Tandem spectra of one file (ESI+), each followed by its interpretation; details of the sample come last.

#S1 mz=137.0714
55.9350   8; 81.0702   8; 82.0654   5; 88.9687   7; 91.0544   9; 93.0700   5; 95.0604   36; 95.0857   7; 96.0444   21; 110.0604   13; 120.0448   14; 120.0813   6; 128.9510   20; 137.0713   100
The ion is C7H9N2O+. Observed at 113 s.
Peak assignments: 81.0702: C6H9+; 82.0654: C5H8N+; 95.0604: C5H7N2+; 96.0444: C5H6NO+; 110.0604: C6H8NO+; 120.0448: C7H6NO+; 137.0713: precursor

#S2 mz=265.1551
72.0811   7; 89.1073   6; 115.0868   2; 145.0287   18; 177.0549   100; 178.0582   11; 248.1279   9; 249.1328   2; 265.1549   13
Level 2: Feruloylputrescine | C14H20N2O3 | [M+H]+ | c1cc(O)c(OC)cc1C=CC(=O)NCCCCN Isomers are not excluded. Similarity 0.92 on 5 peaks. Observed at 117 s.
Peak assignments: 72.0811: C4H10N+ (piece *CCCCN); 89.1073: C4H13N2+ (piece *NCCCCN); 115.0868: C5H11N2O+ (piece *C(=O)NCCCCN); 145.0287: C9H5O2+; 177.0549: C10H9O3+ feruloyl acylium; 248.1279: C14H18NO3+; 265.1549: precursor

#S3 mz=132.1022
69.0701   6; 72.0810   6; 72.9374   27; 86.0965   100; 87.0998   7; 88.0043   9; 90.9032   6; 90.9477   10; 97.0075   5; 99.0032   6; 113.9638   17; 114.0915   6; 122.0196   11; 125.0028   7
Ion C6H14NO2+, likely [M+H]+ of C6H13NO2; structure open. Observed at 120 s.
Possible structures for C6H13NO2 [M+H]+ (probability): Leucine, CC(C)CC(N)C(=O)O (0.29); Isoleucine, CCC(C)C(N)C(=O)O (0.12); Norleucine, CCCCC(N)C(=O)O (0.05); something else (0.54)
Peak assignments: 69.0701: C5H9+; 72.0810: C4H10N+; 86.0965: C5H12N+; 114.0915: C6H12NO+

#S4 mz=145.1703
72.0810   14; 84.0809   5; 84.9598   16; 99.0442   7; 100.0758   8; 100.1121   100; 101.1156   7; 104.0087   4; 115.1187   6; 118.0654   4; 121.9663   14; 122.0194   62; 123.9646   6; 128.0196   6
Ion C8H21N2+, likely [M+H]+ of C8H20N2; structure open. Observed at 124 s.
Peak assignments: 72.0810: C4H10N+; 100.1121: C6H14N+

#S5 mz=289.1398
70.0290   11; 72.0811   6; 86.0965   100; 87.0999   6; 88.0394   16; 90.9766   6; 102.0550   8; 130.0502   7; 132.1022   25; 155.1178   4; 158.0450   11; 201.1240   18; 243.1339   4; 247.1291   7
Ion C12H21N2O6+, likely [M+H]+ of C12H20N2O6; structure open. Observed at 124 s.
Peak assignments: 70.0290: C3H4NO+; 72.0811: C4H10N+; 86.0965: C5H12N+; 88.0394: C3H6NO2+; 102.0550: C4H8NO2+; 130.0502: C5H8NO3+; 132.1022: C6H14NO2+; 158.0450: C6H8NO4+; 201.1240: C9H17N2O3+; 243.1339: C11H19N2O4+; 247.1291: C10H19N2O5+

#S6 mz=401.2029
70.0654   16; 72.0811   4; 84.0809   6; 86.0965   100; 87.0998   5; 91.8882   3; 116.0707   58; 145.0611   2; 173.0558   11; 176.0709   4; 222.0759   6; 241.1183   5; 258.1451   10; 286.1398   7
Ion C17H29N4O7+, likely [M+H]+ of C17H28N4O7; structure open. Observed at 132 s.
Peak assignments: 70.0654: C4H8N+; 72.0811: C4H10N+; 84.0809: C5H10N+; 86.0965: C5H12N+; 116.0707: C5H10NO2+; 173.0558: C6H9N2O4+; 222.0759: C11H12NO4+; 241.1183: C11H17N2O4+; 258.1451: C11H20N3O4+; 286.1398: C12H20N3O5+

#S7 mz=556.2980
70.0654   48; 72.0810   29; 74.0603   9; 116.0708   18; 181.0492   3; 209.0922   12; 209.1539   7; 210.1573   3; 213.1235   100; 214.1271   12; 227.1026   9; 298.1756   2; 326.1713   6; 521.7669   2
Ion C25H42N5O9+, likely [M+H]+ of C25H41N5O9; structure open. Observed at 133 s.
Possible structures for C25H41N5O9 [M+H]+ (probability): CC(=O)NC(C(=O)NC(C(=O)NC(C(=O)N1CCCC1C(=O)N1CCCC1C(=O)O)C(C)C)C(C)O)C(C)O (in silico) (0.20); something else (0.80)
Peak assignments: 70.0654: C4H8N+; 72.0810: C4H10N+; 74.0603: C3H8NO+; 116.0708: C5H10NO2+; 209.0922: C10H13N2O3+; 209.1539: C13H21O2+; 213.1235: C10H17N2O3+; 227.1026: C10H15N2O4+; 326.1713: C15H24N3O5+

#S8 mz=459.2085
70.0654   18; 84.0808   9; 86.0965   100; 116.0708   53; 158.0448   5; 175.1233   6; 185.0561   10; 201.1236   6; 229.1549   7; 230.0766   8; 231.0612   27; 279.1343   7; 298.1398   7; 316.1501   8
Ion C19H31N4O9+, likely [M+H]+ of C19H30N4O9; structure open. Observed at 134 s.
Possible structures for C19H30N4O9 [M+H]+ (probability): CC(C)CC(NC(=O)C(CC(=O)O)NC(=O)C(N)CC(=O)O)C(=O)N1CCCC1C(=O)O (in silico) (0.05); CCC(C)C(NC(=O)C(CC(=O)O)NC(=O)C(N)CC(=O)O)C(=O)N1CCCC1C(=O)O (in silico) (0.05); something else (0.90)
Peak assignments: 70.0654: C4H8N+; 84.0808: C5H10N+; 86.0965: C5H12N+; 116.0708: C5H10NO2+; 158.0448: C6H8NO4+; 175.1233: C11H15N2+; 185.0561: C7H9N2O4+; 201.1236: C9H17N2O3+; 229.1549: C11H21N2O3+; 230.0766: C8H12N3O5+; 231.0612: C8H11N2O6+; 279.1343: C14H19N2O4+; 298.1398: C13H20N3O5+; 316.1501: C13H22N3O6+

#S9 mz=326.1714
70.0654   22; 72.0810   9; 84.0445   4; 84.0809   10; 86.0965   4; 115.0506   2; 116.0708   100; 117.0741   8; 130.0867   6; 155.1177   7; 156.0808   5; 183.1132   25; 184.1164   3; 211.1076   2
The ion is C15H24N3O5+. Observed at 136 s.
Possible structures (probability): Glu-Val-Pro, CC(C)C(NC(=O)C(N)CCC(=O)O)C(=O)N1CCCC1C(=O)O as [M+H-H2O]+ (0.10); CC(C)C(NC(=O)C1CCC(=O)N1)C(=O)N1CCCC1C(=O)O as [M+H]+ (in silico) (0.07); something else (0.83)
Peak assignments: 70.0654: C4H8N+; 72.0810: C4H10N+; 84.0809: C5H10N+; 86.0965: C5H12N+; 116.0708: C5H10NO2+; 130.0867: C6H12NO2+; 155.1177: C8H15N2O+; 156.0808: C11H10N+; 183.1132: C9H15N2O2+

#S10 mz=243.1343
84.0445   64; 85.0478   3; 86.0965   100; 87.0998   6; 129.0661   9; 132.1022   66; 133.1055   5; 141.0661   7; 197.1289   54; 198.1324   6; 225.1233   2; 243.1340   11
Level 3: related to the [M+H]+ ion of Pyroglutamylvaline, CC(C)C(NC(=O)C1CCC(=O)N1)C(=O)O, with +CH2 (+14.0157 Da). 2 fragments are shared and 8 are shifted. Likely C11H18N2O4, observed as [M+H]+. Reads as one more CH2 (methylated form or homolog). The scaffold is a hypothesis. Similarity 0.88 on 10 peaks. Observed at 139 s.
Peak assignments: 84.0445: C4H6NO+; 86.0965: C5H12N+; 129.0661: C5H9N2O2+; 132.1022: C6H14NO2+; 197.1289: C10H17N2O2+; 225.1233: C11H17N2O3+; 243.1340: precursor

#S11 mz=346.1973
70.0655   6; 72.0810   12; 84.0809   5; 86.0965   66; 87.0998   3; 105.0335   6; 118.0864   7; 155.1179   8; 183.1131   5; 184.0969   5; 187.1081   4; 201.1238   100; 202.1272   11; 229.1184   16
Ion C15H28N3O6+, likely [M+H]+ of C15H27N3O6; structure open. Observed at 139 s.
Possible structures for C15H27N3O6 [M+H]+ (probability): Leu-Asp-Val, CC(C)CC(N)C(=O)NC(CC(=O)O)C(=O)NC(C(=O)O)C(C)C (0.14); Asp-Leu-Val, CC(C)CC(NC(=O)C(N)CC(=O)O)C(=O)NC(C(=O)O)C(C)C (0.13); Asp-Ile-Val, CCC(C)C(NC(=O)C(N)CC(=O)O)C(=O)NC(C(=O)O)C(C)C (0.08); Ile-Asp-Val, CCC(C)C(N)C(=O)NC(CC(=O)O)C(=O)NC(C(=O)O)C(C)C (0.05); something else (0.60)
Peak assignments: 70.0655: C4H8N+; 72.0810: C4H10N+; 84.0809: C5H10N+; 86.0965: C5H12N+; 105.0335: C7H5O+; 118.0864: C5H12NO2+; 155.1179: C8H15N2O+; 183.1131: C9H15N2O2+; 184.0969: C9H14NO3+; 201.1238: C9H17N2O3+; 229.1184: C10H17N2O4+

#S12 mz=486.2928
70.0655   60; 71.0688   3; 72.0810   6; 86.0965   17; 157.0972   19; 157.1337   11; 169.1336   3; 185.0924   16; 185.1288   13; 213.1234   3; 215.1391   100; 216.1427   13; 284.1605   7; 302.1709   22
Ion C22H40N5O7+, likely [M+H]+ of C22H39N5O7; structure open. Class: Polypeptides. Observed at 140 s.
Possible structures for C22H39N5O7 [M+H]+ (probability): CC(C)CC(NC(=O)C(C)N)C(=O)NC(CO)C(=O)N1CCCC1C(=O)NC(C(=O)O)C(C)C (in silico) (0.06); CC(C)CC(N)C(=O)NC(C)C(=O)NC(CO)C(=O)N1CCCC1C(=O)NC(C(=O)O)C(C)C (in silico) (0.06); something else (0.88)
Peak assignments: 70.0655: C4H8N+; 72.0810: C4H10N+; 86.0965: C5H12N+; 157.0972: C7H13N2O2+; 157.1337: C8H17N2O+; 185.0924: C8H13N2O3+; 185.1288: C9H17N2O2+; 215.1391: C10H19N2O3+; 284.1605: C13H22N3O4+; 302.1709: C13H24N3O5+

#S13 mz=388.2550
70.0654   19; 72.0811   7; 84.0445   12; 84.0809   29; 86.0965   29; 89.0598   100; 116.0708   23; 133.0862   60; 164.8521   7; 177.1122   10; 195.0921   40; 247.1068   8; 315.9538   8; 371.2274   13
The ion is C16H38NO9+. Observed at 143 s.
Peak assignments: 89.0598: C4H9O2+; 133.0862: C6H13O3+; 177.1122: C8H17O4+; 371.2274: C16H35O9+

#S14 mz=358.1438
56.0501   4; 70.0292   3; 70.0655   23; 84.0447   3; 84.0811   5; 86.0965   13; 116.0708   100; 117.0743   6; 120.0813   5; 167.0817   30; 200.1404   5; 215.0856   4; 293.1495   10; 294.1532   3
Ion C15H24N3O5S+, likely [M+H]+ of C15H23N3O5S; structure open. Observed at 145 s.
Possible structures (probability): CSCCC(NC(=O)C1CCC(=O)N1)C(=O)N1CCCC1C(=O)O as [M+H]+ (in silico) (0.20); Glu-Met-Pro, CSCCC(NC(=O)C(N)CCC(=O)O)C(=O)N1CCCC1C(=O)O as [M+H-H2O]+ (0.05); something else (0.75)
Peak assignments: 70.0655: C4H8N+; 84.0811: C5H10N+; 86.0965: C5H12N+; 116.0708: C5H10NO2+; 120.0813: C8H10N+; 167.0817: C8H11N2O2+; 200.1404: C9H18N3O2+; 293.1495: C15H21N2O4+

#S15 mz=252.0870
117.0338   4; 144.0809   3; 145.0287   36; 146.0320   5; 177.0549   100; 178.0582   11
The ion is C12H14NO5+. Observed at 146 s.
Peak assignments: 145.0287: C9H5O2+; 177.0549: C10H9O3+

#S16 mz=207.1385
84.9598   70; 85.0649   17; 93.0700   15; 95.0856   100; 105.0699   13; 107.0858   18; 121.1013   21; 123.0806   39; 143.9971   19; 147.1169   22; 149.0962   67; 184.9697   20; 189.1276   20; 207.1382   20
The ion is C13H19O2+. Observed at 147 s.
Peak assignments: 85.0649: C5H9O+; 93.0700: C7H9+; 95.0856: C7H11+; 105.0699: C8H9+; 107.0858: C8H11+; 121.1013: C9H13+; 123.0806: C8H11O+; 147.1169: C11H15+; 149.0962: C10H13O+; 189.1276: C13H17O+; 207.1382: precursor

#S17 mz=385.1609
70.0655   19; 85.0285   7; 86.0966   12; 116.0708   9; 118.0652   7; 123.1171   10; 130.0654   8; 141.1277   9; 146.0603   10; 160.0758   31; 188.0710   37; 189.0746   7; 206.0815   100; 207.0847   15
Ion C17H25N2O8+, likely [M+NH4]+ of C17H21NO8; structure open. Observed at 151 s.
Peak assignments: 70.0655: C4H8N+; 85.0285: C4H5O2+; 86.0966: C5H12N+; 116.0708: C5H10NO2+; 118.0652: C8H8N+; 123.1171: C9H15+; 130.0654: C9H8N+; 141.1277: C9H17O+; 146.0603: C9H8NO+; 160.0758: C10H10NO+; 188.0710: C11H10NO2+; 206.0815: C11H12NO3+

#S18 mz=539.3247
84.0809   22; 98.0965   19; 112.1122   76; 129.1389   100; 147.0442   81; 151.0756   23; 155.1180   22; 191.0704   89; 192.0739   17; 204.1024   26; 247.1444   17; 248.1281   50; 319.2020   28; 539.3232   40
Ion C30H43N4O5+, likely [M+H]+ of C30H42N4O5; structure open. Observed at 154 s.
Possible structures for C30H42N4O5 [M+H]+ (probability): COc1ccc(C=CC(=O)N2CCCCNCCCNC(c3ccc(O)cc3)CC(=O)NCCC2)cc1OC (in silico) (0.13); something else (0.87)
Peak assignments: 84.0809: C5H10N+; 98.0965: C6H12N+; 112.1122: C7H14N+; 129.1389: C7H17N2+; 147.0442: C9H7O2+; 151.0756: C9H11O2+; 155.1180: C8H15N2O+; 191.0704: C11H11O3+; 204.1024: C12H14NO2+; 247.1444: C14H19N2O2+; 248.1281: C14H18NO3+; 319.2020: C18H27N2O3+; 539.3232: precursor

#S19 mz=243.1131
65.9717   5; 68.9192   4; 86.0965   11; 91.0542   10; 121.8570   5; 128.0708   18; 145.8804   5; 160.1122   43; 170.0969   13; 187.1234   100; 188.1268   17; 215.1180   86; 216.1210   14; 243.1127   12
The ion is C14H15N2O2+. Observed at 154 s.
Peak assignments: 91.0542: C7H7+; 128.0708: C6H10NO2+; 160.1122: C11H14N+; 170.0969: C12H12N+; 187.1234: C12H15N2+; 215.1180: C13H15N2O+; 243.1127: precursor

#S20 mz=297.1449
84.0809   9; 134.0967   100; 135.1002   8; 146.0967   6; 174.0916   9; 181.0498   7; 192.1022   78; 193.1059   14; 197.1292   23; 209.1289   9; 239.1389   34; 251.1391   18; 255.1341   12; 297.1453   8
Ion C14H21N2O5+, likely [M+H]+ of C14H20N2O5; structure open. Observed at 158 s.
Possible structures for C14H20N2O5 [M+H]+ (probability): CC(=O)NC(CCCCn1cccc1C(=O)CO)C(=O)O (in silico) (0.11); CC(=O)NC(CCCCn1c(C=O)ccc1CO)C(=O)O (in silico) (0.03); something else (0.86)
Peak assignments: 84.0809: C5H10N+; 134.0967: C9H12N+; 146.0967: C10H12N+; 174.0916: C11H12NO+; 181.0498: C9H9O4+; 192.1022: C11H14NO2+; 197.1292: C10H17N2O2+; 209.1289: C11H17N2O2+; 239.1389: C12H19N2O3+; 251.1391: C13H19N2O3+; 255.1341: C12H19N2O4+; 297.1453: precursor

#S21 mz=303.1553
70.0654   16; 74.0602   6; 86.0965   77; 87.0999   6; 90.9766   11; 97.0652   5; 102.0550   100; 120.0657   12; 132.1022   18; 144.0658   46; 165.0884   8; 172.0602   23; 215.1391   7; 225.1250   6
Ion C13H23N2O6+, likely [M+H]+ of C13H22N2O6; structure open. Observed at 159 s.
Peak assignments: 70.0654: C4H8N+; 74.0602: C3H8NO+; 86.0965: C5H12N+; 97.0652: C6H9O+; 102.0550: C4H8NO2+; 120.0657: C4H10NO3+; 132.1022: C6H14NO2+; 144.0658: C6H10NO3+; 172.0602: C7H10NO4+; 215.1391: C10H19N2O3+

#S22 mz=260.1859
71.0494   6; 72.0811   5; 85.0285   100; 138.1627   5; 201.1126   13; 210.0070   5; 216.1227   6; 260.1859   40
The ion is C13H26NO4+. Observed at 161 s.
Peak assignments: 71.0494: C4H7O+; 72.0811: C4H10N+; 85.0285: C4H5O2+; 201.1126: C10H17O4+; 216.1227: C10H18NO4+; 260.1859: precursor

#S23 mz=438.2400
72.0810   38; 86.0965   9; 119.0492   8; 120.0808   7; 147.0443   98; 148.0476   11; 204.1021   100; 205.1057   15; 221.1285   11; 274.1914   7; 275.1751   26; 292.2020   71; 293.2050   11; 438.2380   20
Formula C25H31N3O4, ion [M+H]+. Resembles Dicoumaroyl Spermidine (O=C(C=Cc1ccc(O)cc1)NCCCCNCCCNC(=O)C=Cc1ccc(O)cc1) but not peak for peak; possibly an isomer. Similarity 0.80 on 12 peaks. Observed at 163 s.
Peak assignments: 72.0810: C4H10N+; 119.0492: C8H7O+; 147.0443: C9H7O2+; 204.1021: C12H14NO2+; 221.1285: C12H17N2O2+; 274.1914: C16H24N3O+; 275.1751: C16H23N2O2+; 292.2020: C16H26N3O2+; 438.2380: precursor

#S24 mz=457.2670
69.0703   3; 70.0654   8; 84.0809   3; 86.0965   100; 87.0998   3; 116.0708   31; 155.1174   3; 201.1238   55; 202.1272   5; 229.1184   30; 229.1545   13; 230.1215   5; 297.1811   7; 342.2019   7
Ion C21H37N4O7+, likely [M+H]+ of C21H36N4O7; structure open. Observed at 169 s.
Peak assignments: 70.0654: C4H8N+; 86.0965: C5H12N+; 116.0708: C5H10NO2+; 201.1238: C9H17N2O3+; 229.1184: C10H17N2O4+; 229.1545: C11H21N2O3+; 297.1811: C15H25N2O4+; 342.2019: C16H28N3O5+

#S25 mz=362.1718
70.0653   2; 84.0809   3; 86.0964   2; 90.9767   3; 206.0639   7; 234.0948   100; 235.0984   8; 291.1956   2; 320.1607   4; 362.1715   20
Unknown. Observed at 170 s.

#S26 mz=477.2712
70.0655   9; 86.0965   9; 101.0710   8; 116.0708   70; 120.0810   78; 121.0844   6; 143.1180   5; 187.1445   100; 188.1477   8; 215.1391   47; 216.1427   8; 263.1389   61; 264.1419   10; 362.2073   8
Ion C24H37N4O6+, likely [M+H]+ of C24H36N4O6; structure open. Observed at 170 s.
Possible structures for C24H36N4O6 [M+H]+ (probability): CCC(C)C(NC(=O)C(N)C(C)O)C(=O)NC(Cc1ccccc1)C(=O)N1CCCC1C(=O)O (in silico) (0.19); CC(C)CC(NC(=O)C(N)C(C)O)C(=O)NC(Cc1ccccc1)C(=O)N1CCCC1C(=O)O (in silico) (0.03); something else (0.78)
Peak assignments: 70.0655: C4H8N+; 86.0965: C5H12N+; 101.0710: C4H9N2O+; 116.0708: C5H10NO2+; 120.0810: C8H10N+; 143.1180: C7H15N2O+; 187.1445: C9H19N2O2+; 215.1391: C10H19N2O3+; 263.1389: C14H19N2O3+; 362.2073: C19H28N3O4+

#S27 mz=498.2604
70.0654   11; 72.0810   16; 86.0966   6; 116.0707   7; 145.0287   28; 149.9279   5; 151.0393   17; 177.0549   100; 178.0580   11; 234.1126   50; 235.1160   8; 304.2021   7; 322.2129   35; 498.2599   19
Ion C27H36N3O6+, likely [M+H]+ of C27H35N3O6; structure open. Class: Cinnamic acids and derivatives. Observed at 171 s.
Possible structures for C27H35N3O6 [M+H]+ (probability): COc1cc(C=CC(=O)NCCCN(CCCCN)C(=O)C=Cc2ccc(O)c(OC)c2)ccc1O (0.29); Di-feruloyl-spermidine, COc1cc(C=CC(=O)NCCCCNCCCNC(=O)C=Cc2ccc(O)c(OC)c2)ccc1O (0.17); COc1cc(C=CC(=O)NCCCCN(CCCN)C(=O)C=Cc2ccc(O)c(OC)c2)ccc1O (0.05); something else (0.49)
Peak assignments: 70.0654: C4H8N+; 72.0810: C4H10N+; 86.0966: C5H12N+; 116.0707: C5H10NO2+; 145.0287: C9H5O2+; 151.0393: C8H7O3+; 177.0549: C10H9O3+; 234.1126: C13H16NO3+; 304.2021: C17H26N3O2+; 322.2129: C17H28N3O3+; 498.2599: precursor

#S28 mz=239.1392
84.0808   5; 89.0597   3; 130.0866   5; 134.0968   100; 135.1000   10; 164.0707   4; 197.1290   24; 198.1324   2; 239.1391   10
Ion C12H19N2O3+, likely [M+H]+ of C12H18N2O3; structure open. Observed at 172 s.
Possible structures for C12H18N2O3 [M+H]+ (probability): CC(=O)NC(CCCCn1cccc1)C(=O)O (in silico) (0.13); CC(=O)c1cccn1CCCCC(N)C(=O)O (in silico) (0.06); something else (0.81)
Peak assignments: 84.0808: C5H10N+; 130.0866: C6H12NO2+; 134.0968: C9H12N+; 197.1290: C10H17N2O2+; 239.1391: precursor

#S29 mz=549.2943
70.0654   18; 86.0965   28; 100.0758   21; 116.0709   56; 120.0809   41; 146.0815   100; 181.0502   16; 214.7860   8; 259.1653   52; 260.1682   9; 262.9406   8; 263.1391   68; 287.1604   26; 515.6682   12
Ion C27H41N4O8+, likely [M+H]+ of C27H40N4O8; structure open. Class: Carboxylic acids and derivatives. Observed at 176 s.
Peak assignments: 70.0654: C4H8N+; 86.0965: C5H12N+; 100.0758: C5H10NO+; 116.0709: C5H10NO2+; 120.0809: C8H10N+; 146.0815: C6H12NO3+; 259.1653: C12H23N2O4+; 263.1391: C14H19N2O3+; 287.1604: C13H23N2O5+

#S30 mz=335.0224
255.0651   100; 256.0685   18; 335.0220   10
Ion C15H11O7S+, likely [M+H]+ of C15H10O7S; structure open. Observed at 179 s.
Possible structures for C15H10O7S [M+H]+ (probability): Daidzein 4'-sulfate, O=c1c(-c2ccc(OS(=O)(=O)O)cc2)coc2cc(O)ccc12 (0.19); [3-(4-hydroxyphenyl)-4-oxochromen-7-yl] hydrogen sulfate, O=c1c(-c2ccc(O)cc2)coc2cc(OS(=O)(=O)O)ccc12 (0.06); something else (0.75)
Peak assignments: 255.0651: C15H11O4+; 335.0220: precursor

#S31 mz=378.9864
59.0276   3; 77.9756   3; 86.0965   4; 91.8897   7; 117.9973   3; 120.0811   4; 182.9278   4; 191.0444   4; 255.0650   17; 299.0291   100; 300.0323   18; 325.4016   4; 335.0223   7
No confident match or formula. Observed at 179 s.

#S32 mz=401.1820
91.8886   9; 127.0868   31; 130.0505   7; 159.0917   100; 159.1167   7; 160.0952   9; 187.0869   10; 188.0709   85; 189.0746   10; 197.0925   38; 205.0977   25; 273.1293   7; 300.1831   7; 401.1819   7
Ion C20H25N4O5+, likely [M+H]+ of C20H24N4O5; structure open. Observed at 183 s.
Possible structures for C20H24N4O5 [M+H]+ (probability): CC(C)C1N=C(O)C(CC(=O)NC(Cc2c[nH]c3ccccc23)C(=O)O)N=C1O (in silico) (0.06); CC=C(NC(=O)C(C)NC(C)=O)C(=O)NC(Cc1c[nH]c2ccccc12)C(=O)O (in silico) (0.04); something else (0.90)
Peak assignments: 127.0868: C6H11N2O+; 130.0505: C5H8NO3+; 159.0917: C10H11N2+; 159.1167: C12H15+; 187.0869: C11H11N2O+; 188.0709: C11H10NO2+; 197.0925: C9H13N2O3+; 205.0977: C11H13N2O2+; 401.1819: precursor

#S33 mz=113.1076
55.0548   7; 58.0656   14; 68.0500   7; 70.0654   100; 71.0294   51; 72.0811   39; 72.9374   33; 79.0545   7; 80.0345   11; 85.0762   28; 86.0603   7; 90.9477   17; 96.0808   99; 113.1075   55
The ion is C6H13N2+. Observed at 187 s.
Peak assignments: 55.0548: C4H7+; 58.0656: C3H8N+; 68.0500: C4H6N+; 70.0654: C4H8N+; 72.0811: C4H10N+; 85.0762: C4H9N2+; 96.0808: C6H10N+; 113.1075: precursor

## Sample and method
Organism or sample type: Mus musculus
Mass spectrometer: Q Exactive
Sample metadata: material: feces; genotype: germ-free; treatment: none (germ-free)
Study: Mono-Colonized GF Reporter Mice
